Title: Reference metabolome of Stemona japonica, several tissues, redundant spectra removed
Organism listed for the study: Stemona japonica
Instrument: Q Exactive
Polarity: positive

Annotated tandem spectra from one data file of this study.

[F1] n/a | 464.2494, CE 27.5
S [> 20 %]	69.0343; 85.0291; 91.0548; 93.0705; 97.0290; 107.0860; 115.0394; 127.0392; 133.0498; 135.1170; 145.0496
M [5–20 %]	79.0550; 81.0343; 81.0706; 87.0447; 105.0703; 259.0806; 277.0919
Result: [M+NH4]+ of C21H34O10; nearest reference CC1(C)C2CC=C(COC3OC(COC4OCC(O)(CO)C4O)C(O)C(O)C3O)C1C2, or a close isomer. Could also be [(1S,5R)-6,6-Dimethylbicyclo[3.1.1]hept-2-en-2-yl]methyl 6-O-alpha-L-arabinopyranosyl-beta-D-glucopyranoside (CC1(C)C2CC=C(COC3OC(COC4OCC(O)C(O)C4O)C(O)C(O)C3O)C1C2). Belongs to Lipids and lipid-like molecules > Prenol lipids.
Assigned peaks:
  145.0496 = C6H9O4+
  135.1170 = C10H15+
  133.0498 = C5H9O4+
  127.0392 = C6H7O3+
  115.0394 = C5H7O3+
  107.0860 = C8H11+
  105.0703 = C8H9+
  97.0290 = C5H5O2+
  93.0705 = C7H9+
  91.0548 = C7H7+
  87.0447 = C4H7O2+
  85.0291 = C4H5O2+
  81.0706 = C6H9+
  81.0343 = C5H5O+
  79.0550 = C6H7+
  69.0343 = C4H5O+

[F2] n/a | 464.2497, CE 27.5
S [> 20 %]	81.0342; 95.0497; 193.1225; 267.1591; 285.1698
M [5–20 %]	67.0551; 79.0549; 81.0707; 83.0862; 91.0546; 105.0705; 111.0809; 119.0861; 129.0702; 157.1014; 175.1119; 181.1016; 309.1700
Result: Ion C21H38NO10+, likely [M+NH4]+ of C21H34O10; structure open. Confidence 0.99.
Assigned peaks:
  285.1698 = C15H25O5+
  267.1591 = C15H23O4+
  193.1225 = C12H17O2+
  181.1016 = C14H13+
  175.1119 = C12H15O+
  157.1014 = C12H13+
  129.0702 = C10H9+
  119.0861 = C9H11+
  111.0809 = C7H11O+
  105.0705 = C8H9+
  95.0497 = C6H7O+
  91.0546 = C7H7+
  83.0862 = C6H11+
  81.0707 = C6H9+
  81.0342 = C5H5O+
  79.0549 = C6H7+
  67.0551 = C5H7+

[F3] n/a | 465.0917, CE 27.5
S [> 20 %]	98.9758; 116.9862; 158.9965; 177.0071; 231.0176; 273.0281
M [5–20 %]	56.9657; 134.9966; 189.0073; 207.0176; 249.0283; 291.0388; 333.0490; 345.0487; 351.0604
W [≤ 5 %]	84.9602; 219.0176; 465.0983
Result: No annotation.

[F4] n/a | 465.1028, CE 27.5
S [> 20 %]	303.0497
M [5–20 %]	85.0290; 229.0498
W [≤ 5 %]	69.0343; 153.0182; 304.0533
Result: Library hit: Hyperoside; C21H20O12; [M+H]+; C1(O)C(Oc2c(-c3ccc(O)c(O)c3)oc3cc(O)cc(O)c3c2=O)OC(CO)C(O)C1O. Could also be Isoquercitroside (O=c1c(OC2OC(C(O)CO)C(O)C2O)c(-c2ccc(O)c(O)c2)oc2cc(O)cc(O)c12). (Phenylpropanoids and polyketides > Flavonoids).
Assigned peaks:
  303.0497 = C15H11O7+
  229.0498 = C13H9O4+
  153.0182 = C7H5O4+
  85.0290 = C4H5O2+
  69.0343 = C4H5O+

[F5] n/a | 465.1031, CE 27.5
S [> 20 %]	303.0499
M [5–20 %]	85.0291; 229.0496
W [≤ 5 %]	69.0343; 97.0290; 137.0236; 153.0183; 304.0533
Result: [M+H]+, C21H20O12, O=c1c(OC2OC(CO)C(O)C(O)C2O)c(-c2ccc(O)c(O)c2)oc2cc(O)cc(O)c12, Hyperoside [level 2] Could also be Isoquercitroside (O=c1c(OC2OC(C(O)CO)C(O)C2O)c(-c2ccc(O)c(O)c2)oc2cc(O)cc(O)c12). Compound class: Phenylpropanoids and polyketides / Flavonoids.
Assigned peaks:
  303.0499 = C15H11O7+
  229.0496 = C13H9O4+
  153.0183 = C7H5O4+
  137.0236 = C7H5O3+
  97.0290 = C5H5O2+
  85.0291 = C4H5O2+
  69.0343 = C4H5O+
